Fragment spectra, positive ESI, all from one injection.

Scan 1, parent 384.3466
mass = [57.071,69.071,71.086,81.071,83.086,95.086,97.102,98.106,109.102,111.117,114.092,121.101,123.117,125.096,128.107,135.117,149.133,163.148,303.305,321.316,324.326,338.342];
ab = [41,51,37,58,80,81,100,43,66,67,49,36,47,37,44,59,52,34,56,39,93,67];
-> Likely formula C23H45NO3 ([M+H]+, ion C23H46NO3+). (p = 0.95). Retention 546 s.
Fragment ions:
  57.071 = C4H9+
  69.071 = C5H9+
  71.086 = C5H11+
  81.071 = C6H9+
  83.086 = C6H11+
  95.086 = C7H11+
  97.102 = C7H13+
  109.102 = C8H13+
  111.117 = C8H15+
  114.092 = C6H12NO+
  121.101 = C9H13+
  125.096 = C8H13O+
  128.107 = C7H14NO+
  135.117 = C10H15+
  149.133 = C11H17+
  163.148 = C12H19+
  303.305 = C22H39+ loss of CH7NO3
  321.316 = C22H41O+ loss of CH5NO2
  338.342 = C22H44NO+ loss of CH2O2

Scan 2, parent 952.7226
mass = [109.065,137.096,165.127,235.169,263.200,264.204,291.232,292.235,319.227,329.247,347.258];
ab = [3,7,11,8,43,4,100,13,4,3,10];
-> No confident match or formula. Retention 556 s.

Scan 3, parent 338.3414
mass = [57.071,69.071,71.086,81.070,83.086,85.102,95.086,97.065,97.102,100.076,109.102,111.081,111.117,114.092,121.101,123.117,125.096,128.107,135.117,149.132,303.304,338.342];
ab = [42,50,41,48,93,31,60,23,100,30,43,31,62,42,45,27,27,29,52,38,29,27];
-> The ion is C22H44NO+. Likely class: Fatty Acyls. (p = 0.99). Retention 566 s.
Fragment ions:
  57.071 = C4H9+
  69.071 = C5H9+
  71.086 = C5H11+
  81.070 = C6H9+
  83.086 = C6H11+
  85.102 = C6H13+
  95.086 = C7H11+
  97.065 = C6H9O+
  97.102 = C7H13+
  100.076 = C5H10NO+
  109.102 = C8H13+
  111.081 = C7H11O+
  111.117 = C8H15+
  114.092 = C6H12NO+
  121.101 = C9H13+
  125.096 = C8H13O+
  128.107 = C7H14NO+
  135.117 = C10H15+
  149.132 = C11H17+
  303.304 = C22H39+ loss of H2O + NH3
  338.342 = C22H44NO+ precursor

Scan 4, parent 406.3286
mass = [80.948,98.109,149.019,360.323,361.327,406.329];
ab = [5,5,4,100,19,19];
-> The ion is C23H45NNaO3+. This ion alone may not settle the call. (p = 0.97). Retention 547 s.
Fragment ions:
  360.323 = C22H43NNaO+ loss of CH2O2
  406.329 = C23H45NNaO3+ precursor

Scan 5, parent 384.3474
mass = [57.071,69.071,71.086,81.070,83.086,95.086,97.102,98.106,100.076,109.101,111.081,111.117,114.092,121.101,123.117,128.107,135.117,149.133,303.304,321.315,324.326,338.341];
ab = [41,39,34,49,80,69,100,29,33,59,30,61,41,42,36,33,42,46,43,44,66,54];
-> Likely formula C23H45NO3 ([M+H]+, ion C23H46NO3+). (p = 0.96). Retention 568 s.
Fragment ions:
  57.071 = C4H9+
  69.071 = C5H9+
  71.086 = C5H11+
  81.070 = C6H9+
  83.086 = C6H11+
  95.086 = C7H11+
  97.102 = C7H13+
  100.076 = C5H10NO+
  109.101 = C8H13+
  111.081 = C7H11O+
  111.117 = C8H15+
  114.092 = C6H12NO+
  121.101 = C9H13+
  128.107 = C7H14NO+
  135.117 = C10H15+
  149.133 = C11H17+
  321.315 = C22H41O+ loss of CH5NO2
  324.326 = C21H42NO+ loss of C2H4O2

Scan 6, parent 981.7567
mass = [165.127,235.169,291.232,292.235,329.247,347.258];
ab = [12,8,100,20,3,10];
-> No annotation. Retention 572 s.

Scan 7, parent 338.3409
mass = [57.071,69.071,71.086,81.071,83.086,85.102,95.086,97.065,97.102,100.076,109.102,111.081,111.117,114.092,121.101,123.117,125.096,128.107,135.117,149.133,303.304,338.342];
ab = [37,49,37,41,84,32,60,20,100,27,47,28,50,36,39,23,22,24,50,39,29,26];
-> FA 22:1 amide, C22H43NO, [M+H]+ (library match). Retention 577 s.
Fragment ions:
  57.071 = C4H9+
  69.071 = C5H9+
  71.086 = C5H11+
  81.071 = C6H9+
  83.086 = C6H11+
  85.102 = C6H13+
  95.086 = C7H11+
  97.065 = C6H9O+
  97.102 = C7H13+
  100.076 = C5H10NO+
  109.102 = C8H13+
  111.081 = C7H11O+
  111.117 = C8H15+
  114.092 = C6H12NO+
  121.101 = C9H13+
  125.096 = C8H13O+
  128.107 = C7H14NO+
  135.117 = C10H15+
  149.133 = C11H17+
  303.304 = C22H39+ loss of H2O + NH3
  338.342 = C22H44NO+ precursor

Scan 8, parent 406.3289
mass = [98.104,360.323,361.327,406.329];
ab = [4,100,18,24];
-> The ion is C23H45NNaO3+. This ion alone may not settle the call. (p = 0.97). Retention 558 s.
Fragment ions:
  360.323 = C22H43NNaO+ loss of CH2O2
  406.329 = C23H45NNaO3+ precursor

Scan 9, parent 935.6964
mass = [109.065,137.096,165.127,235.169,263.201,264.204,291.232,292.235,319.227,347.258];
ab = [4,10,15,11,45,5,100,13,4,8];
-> Unknown. Retention 558 s.

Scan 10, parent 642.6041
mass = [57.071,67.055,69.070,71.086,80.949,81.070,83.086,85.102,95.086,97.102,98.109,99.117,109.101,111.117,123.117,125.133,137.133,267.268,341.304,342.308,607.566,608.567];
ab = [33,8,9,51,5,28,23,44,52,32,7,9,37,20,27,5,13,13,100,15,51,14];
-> Head-group and chain ions give diacylglycerol: DG 18:0_18:0, C39H76O5, [M+NH4]+. Branching and the place of the chain on the backbone are not determined. Retention 569 s.
Fragment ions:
  57.071 = C4H9+
  67.055 = C5H7+
  69.070 = C5H9+
  71.086 = C5H11+
  81.070 = C6H9+
  83.086 = C6H11+
  85.102 = C6H13+
  95.086 = C7H11+
  97.102 = C7H13+
  99.117 = C7H15+
  109.101 = C8H13+
  111.117 = C8H15+
  125.133 = C9H17+
  137.133 = C10H17+
  607.566 = C39H75O4+ loss of H2O + NH3

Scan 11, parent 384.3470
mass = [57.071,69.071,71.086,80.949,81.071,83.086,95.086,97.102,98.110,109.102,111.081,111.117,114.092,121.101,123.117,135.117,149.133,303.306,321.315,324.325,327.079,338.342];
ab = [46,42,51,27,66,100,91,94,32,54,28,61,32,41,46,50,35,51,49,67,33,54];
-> The ion is C23H46NO3+. (p = 0.99). Retention 557 s.
Fragment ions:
  57.071 = C4H9+
  69.071 = C5H9+
  71.086 = C5H11+
  81.071 = C6H9+
  83.086 = C6H11+
  95.086 = C7H11+
  97.102 = C7H13+
  109.102 = C8H13+
  111.081 = C7H11O+
  111.117 = C8H15+
  114.092 = C6H12NO+
  121.101 = C9H13+
  135.117 = C10H15+
  149.133 = C11H17+
  303.306 = C22H39+ loss of CH7NO3
  321.315 = C22H41O+ loss of CH5NO2
  338.342 = C22H44NO+ loss of CH2O2

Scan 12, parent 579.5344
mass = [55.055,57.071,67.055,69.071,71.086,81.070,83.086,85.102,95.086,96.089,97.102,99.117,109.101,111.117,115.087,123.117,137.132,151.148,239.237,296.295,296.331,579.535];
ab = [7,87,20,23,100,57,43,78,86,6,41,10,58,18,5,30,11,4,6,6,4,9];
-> The ion is C37H71O4+. (p = 1.00). Retention 558 s.
Fragment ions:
  55.055 = C4H7+
  57.071 = C4H9+
  67.055 = C5H7+
  69.071 = C5H9+
  71.086 = C5H11+
  81.070 = C6H9+
  83.086 = C6H11+
  85.102 = C6H13+
  95.086 = C7H11+
  97.102 = C7H13+
  99.117 = C7H15+
  109.101 = C8H13+
  111.117 = C8H15+
  137.132 = C10H17+
  151.148 = C11H19+
  239.237 = C16H31O+
  579.535 = C37H71O4+ precursor

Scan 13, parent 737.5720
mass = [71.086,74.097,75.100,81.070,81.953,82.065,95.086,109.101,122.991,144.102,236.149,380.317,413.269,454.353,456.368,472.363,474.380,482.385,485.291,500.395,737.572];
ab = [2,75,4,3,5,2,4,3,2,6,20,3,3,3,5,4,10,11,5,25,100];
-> No annotation. Retention 574 s.

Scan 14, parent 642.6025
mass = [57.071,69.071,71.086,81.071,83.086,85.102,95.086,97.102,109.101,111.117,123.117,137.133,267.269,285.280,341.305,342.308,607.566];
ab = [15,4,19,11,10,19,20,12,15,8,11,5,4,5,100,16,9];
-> diacylglycerol; DG 18:0_18:0; C39H76O5; [M+NH4]+. The spectrum gives chain length, not branching or attachment site. Retention 579 s.
Fragment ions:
  57.071 = C4H9+
  71.086 = C5H11+
  81.071 = C6H9+
  83.086 = C6H11+
  85.102 = C6H13+
  95.086 = C7H11+
  97.102 = C7H13+
  109.101 = C8H13+
  111.117 = C8H15+
  137.133 = C10H17+
  285.280 = C18H37O2+
  341.305 = C21H41O3+
  607.566 = C39H75O4+ loss of H2O + NH3

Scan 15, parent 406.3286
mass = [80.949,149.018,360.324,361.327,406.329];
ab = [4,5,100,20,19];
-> The ion is C23H45NNaO3+. This ion alone may not settle the call. (p = 0.97). Retention 579 s.
Fragment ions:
  360.324 = C22H43NNaO+ loss of CH2O2
  406.329 = C23H45NNaO3+ precursor

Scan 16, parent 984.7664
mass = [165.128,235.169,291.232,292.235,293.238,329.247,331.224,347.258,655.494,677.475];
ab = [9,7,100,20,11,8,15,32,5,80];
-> No annotation. Retention 577 s.

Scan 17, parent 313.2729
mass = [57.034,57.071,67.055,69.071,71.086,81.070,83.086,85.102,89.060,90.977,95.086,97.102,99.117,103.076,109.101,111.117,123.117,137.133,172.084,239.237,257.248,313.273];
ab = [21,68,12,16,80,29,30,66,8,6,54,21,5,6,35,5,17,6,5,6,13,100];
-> The ion is C19H37O3+. Likely class: Glycerolipids. (p = 1.00). Retention 549 s.
Fragment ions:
  57.034 = C3H5O+
  57.071 = C4H9+
  67.055 = C5H7+
  69.071 = C5H9+
  71.086 = C5H11+
  81.070 = C6H9+
  83.086 = C6H11+
  85.102 = C6H13+
  95.086 = C7H11+
  97.102 = C7H13+
  99.117 = C7H15+
  103.076 = C5H11O2+
  109.101 = C8H13+
  111.117 = C8H15+
  137.133 = C10H17+
  239.237 = C16H31O+ loss of C3H6O2
  257.248 = C16H33O2+ loss of C3H4O
  313.273 = C19H37O3+ precursor

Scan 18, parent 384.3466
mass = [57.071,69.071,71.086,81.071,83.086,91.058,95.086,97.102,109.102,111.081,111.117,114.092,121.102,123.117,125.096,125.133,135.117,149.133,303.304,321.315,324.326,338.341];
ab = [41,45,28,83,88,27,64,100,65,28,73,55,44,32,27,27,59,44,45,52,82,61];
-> Likely formula C23H45NO3 ([M+H]+, ion C23H46NO3+). (p = 0.95). Retention 579 s.
Fragment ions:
  57.071 = C4H9+
  69.071 = C5H9+
  71.086 = C5H11+
  81.071 = C6H9+
  83.086 = C6H11+
  95.086 = C7H11+
  97.102 = C7H13+
  109.102 = C8H13+
  111.081 = C7H11O+
  111.117 = C8H15+
  114.092 = C6H12NO+
  121.102 = C9H13+
  125.096 = C8H13O+
  125.133 = C9H17+
  135.117 = C10H15+
  149.133 = C11H17+
  321.315 = C22H41O+ loss of CH5NO2
  324.326 = C21H42NO+ loss of C2H4O2

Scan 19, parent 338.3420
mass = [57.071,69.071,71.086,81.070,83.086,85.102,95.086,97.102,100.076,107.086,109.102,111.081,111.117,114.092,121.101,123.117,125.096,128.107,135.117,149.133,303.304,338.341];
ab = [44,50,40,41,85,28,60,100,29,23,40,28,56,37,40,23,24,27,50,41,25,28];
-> The ion is C22H44NO+. Likely class: Fatty Acyls. (p = 0.97). Retention 544 s.
Fragment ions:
  57.071 = C4H9+
  69.071 = C5H9+
  71.086 = C5H11+
  81.070 = C6H9+
  83.086 = C6H11+
  85.102 = C6H13+
  95.086 = C7H11+
  97.102 = C7H13+
  100.076 = C5H10NO+
  107.086 = C8H11+
  109.102 = C8H13+
  111.081 = C7H11O+
  111.117 = C8H15+
  114.092 = C6H12NO+
  121.101 = C9H13+
  125.096 = C8H13O+
  128.107 = C7H14NO+
  135.117 = C10H15+
  149.133 = C11H17+
  303.304 = C22H39+ loss of H2O + NH3
  338.341 = C22H44NO+ precursor

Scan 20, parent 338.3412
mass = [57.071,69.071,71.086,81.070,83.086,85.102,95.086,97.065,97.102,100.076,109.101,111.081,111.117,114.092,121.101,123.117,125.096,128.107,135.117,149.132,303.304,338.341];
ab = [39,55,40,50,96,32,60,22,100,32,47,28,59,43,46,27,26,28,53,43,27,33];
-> [M+H]+ of FA 22:1 amide, C22H43NO; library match, given at the level the spectrum supports. Double-bond position and branching are not determined. (fatty acid amide). Retention 555 s.
Fragment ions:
  57.071 = C4H9+
  69.071 = C5H9+
  71.086 = C5H11+
  81.070 = C6H9+
  83.086 = C6H11+
  85.102 = C6H13+
  95.086 = C7H11+
  97.065 = C6H9O+
  97.102 = C7H13+
  100.076 = C5H10NO+
  109.101 = C8H13+
  111.081 = C7H11O+
  111.117 = C8H15+
  114.092 = C6H12NO+
  121.101 = C9H13+
  125.096 = C8H13O+
  128.107 = C7H14NO+
  135.117 = C10H15+
  149.132 = C11H17+
  303.304 = C22H39+ loss of H2O + NH3
  338.341 = C22H44NO+ precursor

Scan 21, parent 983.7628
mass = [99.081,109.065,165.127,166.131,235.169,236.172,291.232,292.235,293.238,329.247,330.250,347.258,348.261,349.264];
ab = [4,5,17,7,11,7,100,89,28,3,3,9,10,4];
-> No annotation. Retention 576 s.

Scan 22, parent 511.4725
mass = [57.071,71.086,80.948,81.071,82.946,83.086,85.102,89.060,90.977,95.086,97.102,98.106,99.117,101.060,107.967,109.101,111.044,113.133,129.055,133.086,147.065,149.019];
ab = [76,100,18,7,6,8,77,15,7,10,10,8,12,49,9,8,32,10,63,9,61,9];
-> The ion is C32H63O4+. Likely class: Fatty Acyls. (p = 0.98). Retention 538 s.
Fragment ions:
  57.071 = C4H9+
  71.086 = C5H11+
  81.071 = C6H9+
  83.086 = C6H11+
  85.102 = C6H13+
  95.086 = C7H11+
  97.102 = C7H13+
  99.117 = C7H15+
  101.060 = C5H9O2+
  109.101 = C8H13+
  111.044 = C6H7O2+
  113.133 = C8H17+
  129.055 = C6H9O3+
  147.065 = C6H11O4+

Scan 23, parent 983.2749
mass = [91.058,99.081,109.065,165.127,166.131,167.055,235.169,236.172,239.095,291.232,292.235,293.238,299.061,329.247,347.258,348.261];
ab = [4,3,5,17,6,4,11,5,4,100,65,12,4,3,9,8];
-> No annotation. Retention 580 s.

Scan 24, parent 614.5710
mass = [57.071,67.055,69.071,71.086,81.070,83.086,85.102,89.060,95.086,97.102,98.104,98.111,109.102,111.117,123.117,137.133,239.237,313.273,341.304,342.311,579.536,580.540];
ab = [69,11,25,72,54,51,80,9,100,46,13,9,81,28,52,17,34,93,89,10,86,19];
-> [M+NH4]+ of DG 16:0_18:0, C37H72O5 (rule-based lipid annotation). Branching and the place of the chain on the backbone are not determined. Retention 546 s.
Fragment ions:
  57.071 = C4H9+
  67.055 = C5H7+
  69.071 = C5H9+
  71.086 = C5H11+
  81.070 = C6H9+
  83.086 = C6H11+
  85.102 = C6H13+
  95.086 = C7H11+
  97.102 = C7H13+
  109.102 = C8H13+
  111.117 = C8H15+
  137.133 = C10H17+
  239.237 = C16H31O+
  579.536 = C37H71O4+ loss of H2O + NH3

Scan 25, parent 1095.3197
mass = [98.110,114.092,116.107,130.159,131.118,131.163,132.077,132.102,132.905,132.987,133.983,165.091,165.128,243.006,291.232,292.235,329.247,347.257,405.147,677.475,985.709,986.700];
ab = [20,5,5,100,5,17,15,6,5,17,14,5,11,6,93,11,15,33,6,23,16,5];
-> No annotation. Retention 576 s.

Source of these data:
Organism or sample type: Mus musculus
Instrument: Q Exactive Plus
Sample metadata: strain: Neuro-2a; material: cells; dose: 0; treatment: untreated control
Title: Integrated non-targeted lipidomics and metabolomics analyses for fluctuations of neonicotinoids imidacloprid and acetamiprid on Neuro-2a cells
